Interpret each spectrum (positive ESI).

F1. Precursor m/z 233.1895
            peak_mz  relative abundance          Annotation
            81.0700                 207             C6H9+
            97.0650                 127            C6H9O+
           105.0699                 147             C8H9+
           119.0858                 115            C9H11+
           133.1013                 260           C10H13+
           135.1170                 127 C10H15+ loss of C6H10O
           145.1009                 105 C11H13+ loss of C5H12O
           147.1171                 112 C11H15+ loss of C5H10O
           159.1171                 240 C12H15+ loss of C4H10O
           173.1330                 150 C13H17+ loss of C3H8O
           187.1480                 126 C14H19+ loss of C2H6O
           215.1797                 999 C16H23+ loss of H2O
           216.1830                 121
           233.1901                 311 C16H25O+ (precursor)
Ion formula C16H25O+; adduct and structure open. It comes off at 3.9 min.

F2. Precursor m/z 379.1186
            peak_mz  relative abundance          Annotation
            91.9104                  19
           107.0854                  32            C8H11+
           247.7321                  17
           252.1776                  20
           259.1335                  37
           297.3111                  18
           299.1260                 117 C16H20NaO4+ loss of CH4O2S
           379.1195                 999 C17H24NaO6S+ (precursor)
Ion C17H24NaO6S+, likely [M+Na]+ of C17H24O6S; structure open. This ion alone may not settle the call. It comes off at 3.5 min.

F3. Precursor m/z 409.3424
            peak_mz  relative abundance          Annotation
            70.0655                 999            C4H8N+
           116.0705                 197         C5H10NO2+
           185.1292                  85        C9H17N2O2+
           409.3436                 513 C24H45N2O3+ (precursor)
Ion formula probably C24H45N2O3+. It comes off at 6.7 min.

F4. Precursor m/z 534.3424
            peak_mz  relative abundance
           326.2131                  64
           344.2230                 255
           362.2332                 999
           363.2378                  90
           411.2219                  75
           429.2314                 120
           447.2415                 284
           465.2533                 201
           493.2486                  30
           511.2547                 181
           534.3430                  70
Not annotated. It comes off at 4.5 min.

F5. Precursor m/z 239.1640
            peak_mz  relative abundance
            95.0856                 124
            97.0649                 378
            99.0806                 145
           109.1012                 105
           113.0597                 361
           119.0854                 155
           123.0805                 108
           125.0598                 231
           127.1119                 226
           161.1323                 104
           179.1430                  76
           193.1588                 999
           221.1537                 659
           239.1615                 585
Not annotated. It comes off at 3.8 min.

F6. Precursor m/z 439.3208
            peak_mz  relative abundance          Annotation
            81.0703                 452             C6H9+
            95.0856                 510            C7H11+
           109.1013                 493            C8H13+
           121.1015                 440            C9H13+
           133.1012                 466           C10H13+
           145.1013                 446           C11H13+
           147.1176                 477           C11H15+
           159.1172                 792           C12H15+
           161.0963                 522          C11H13O+
           173.1331                 437           C13H17+
           187.1487                 464           C14H19+
           215.1798                 566
           421.3096                 718 C29H41O2+ loss of H2O
           439.3227                 999 C29H43O3+ (precursor)
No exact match. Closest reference: 9-acetyl-17-hydroxy-10,14-dimethyl-20-oxahexacyclo[11.9.0.0<2,10>.0<4,9>.0<14, 19>.0<19,21>]docosane, CC(=O)C12CCCCC1CC1C3CC4OC45CC(O)CCC5(C)C3CCC12C ([M+H-H2O]+ 369.2788), shifted by +70.0419 (+C4H6O). 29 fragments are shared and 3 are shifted. Ion formula C29H43O3+. The formula is firmer than the structure. It comes off at 3.6 min.

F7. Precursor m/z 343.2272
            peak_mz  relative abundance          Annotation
           107.0857                 550            C8H11+
           121.1012                 604            C9H13+
           133.1011                 445           C10H13+
           135.1167                 466           C10H15+
           145.1012                 442           C11H13+
           147.1174                 589           C11H15+
           159.1171                 540           C12H15+
           161.1324                 362           C12H17+
           163.1117                 318          C11H15O+
           251.1789                 570 C19H23+ loss of C3H8O3
           269.1903                 973 C19H25O+ loss of C3H6O2
           297.2216                 725 C21H29O+ loss of CH2O2
           325.2165                 870 C22H29O2+ loss of H2O
           343.2270                 999 C22H31O3+ (precursor)
Ion formula C22H31O3+; adduct and structure open. It comes off at 4.3 min.

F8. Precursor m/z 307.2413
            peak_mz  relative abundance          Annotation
            81.0699                  36             C6H9+
            95.0856                 101            C7H11+
           107.0856                  56            C8H11+
           109.1012                  34            C8H13+
           133.1014                  35           C10H13+
           145.1014                  59           C11H13+
           147.1167                  60           C11H15+
           161.1326                  46           C12H17+
           185.1324                  35           C14H17+
           197.1325                 130           C15H17+
           199.1476                  56           C15H19+
           211.1481                 110 C16H19+ loss of C7H12
           289.1797                  36
           307.2421                 999 C23H31+ (precursor)
Ion formula C23H31+; adduct and structure open. Possibly formed in the source. It comes off at 5.5 min.

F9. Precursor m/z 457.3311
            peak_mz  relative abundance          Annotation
            95.0858                 832            C7H11+
           107.0858                 645            C8H11+
           119.0856                 524            C9H11+
           121.1013                 525            C9H13+
           133.1012                 562           C10H13+
           145.1016                 679           C11H13+
           159.1170                 566           C12H15+
           161.0962                 527          C11H13O+
           161.1329                 584           C12H17+
           187.1486                 705           C14H19+
           201.1275                 552          C14H17O+
           421.3111                 688 C29H41O2+ loss of 2 H2O
           439.3207                 523 C29H43O3+ loss of H2O
           457.3328                 999 C29H45O4+ (precursor)
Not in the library, but it fragments like 9-acetyl-17-hydroxy-10,14-dimethyl-20-oxahexacyclo[11.9.0.0<2,10>.0<4,9>.0<14, 19>.0<19,21>]docosane (CC(=O)C12CCCCC1CC1C3CC4OC45CC(O)CCC5(C)C3CCC12C) offset by +70.0419 = +C4H6O. (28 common, 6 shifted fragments) Likely C29H44O4, observed as [M+H]+. The scaffold is a hypothesis. It comes off at 3.6 min.

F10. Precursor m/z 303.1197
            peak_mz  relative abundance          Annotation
            95.0853                  53            C7H11+
           109.1016                  42            C8H13+
           120.9756                  32
           121.1012                  34
           124.0757                  67
           133.9399                  31
           175.0760                  44         C11H11O2+
           180.1022                 388
           285.1092                 919 C15H18NaO4+ loss of H2O
           285.1837                  54
           286.1136                  58
           303.1203                 999 C15H20NaO5+ (precursor)
Ion C15H20NaO5+, likely [M+Na]+ of C15H20O5; structure open. It comes off at 3.4 min.

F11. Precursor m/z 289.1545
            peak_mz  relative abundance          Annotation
            90.9769                 123
            93.0699                 141             C7H9+
            95.0855                 156            C7H11+
           105.0700                 119             C8H9+
           120.0809                 173           C8H10N+
           147.1170                 169           C11H15+
           148.0758                 145          C9H10NO+
           149.1326                 109           C11H17+
           159.1168                 112           C12H15+
           164.0708                 935         C9H10NO2+
           189.1281                 115          C13H17O+
           271.1446                 295 C16H19N2O2+ loss of H2O
           271.2067                 164
           289.1545                 999 C16H21N2O3+ (precursor)
Ion formula C16H21N2O3+; adduct and structure open. It comes off at 4.3 min.

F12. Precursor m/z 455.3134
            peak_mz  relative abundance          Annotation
            81.0698                  34             C6H9+
           109.1012                 112            C8H13+
           149.0969                  35          C10H13O+
           175.1491                  28           C13H19+
           193.0050                  27
           331.6878                  33
           382.0637                  32
           403.3855                  31
           413.2668                  42 C24H38NaO4+ loss of C3H6
           455.3127                 999 C27H44NaO4+ (precursor)
Ion formula C27H44NaO4+; adduct and structure open. This ion alone may not settle the call. It comes off at 5.6 min.

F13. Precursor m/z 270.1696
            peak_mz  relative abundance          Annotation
            55.0548                 183             C4H7+
            83.0857                 420            C6H11+
           109.0647                 101            C7H9O+
           126.0914                 999          C7H12NO+
           127.0950                  37
           234.1496                 100 C14H20NO2+ loss of 2 H2O
           252.1593                  68 C14H22NO3+ loss of H2O
           270.1700                 119 C14H24NO4+ (precursor)
Ion C14H24NO4+, likely [M+H]+ of C14H23NO4; structure open. It comes off at 3.1 min.

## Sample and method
Species: Rattus norvegicus
Acquired on: Q Exactive
Preparation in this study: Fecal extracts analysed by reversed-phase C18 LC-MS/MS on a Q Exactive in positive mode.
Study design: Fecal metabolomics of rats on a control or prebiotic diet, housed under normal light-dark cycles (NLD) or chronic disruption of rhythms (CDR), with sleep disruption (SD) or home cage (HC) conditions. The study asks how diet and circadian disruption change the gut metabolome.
Treatment: control diet
Setting: chronic disruption of rhythms
Material: feces
Dataset: ONR Primary - Rat - fecal
Keywords: ONR, Stool, metabolomics, sleep, GNPS
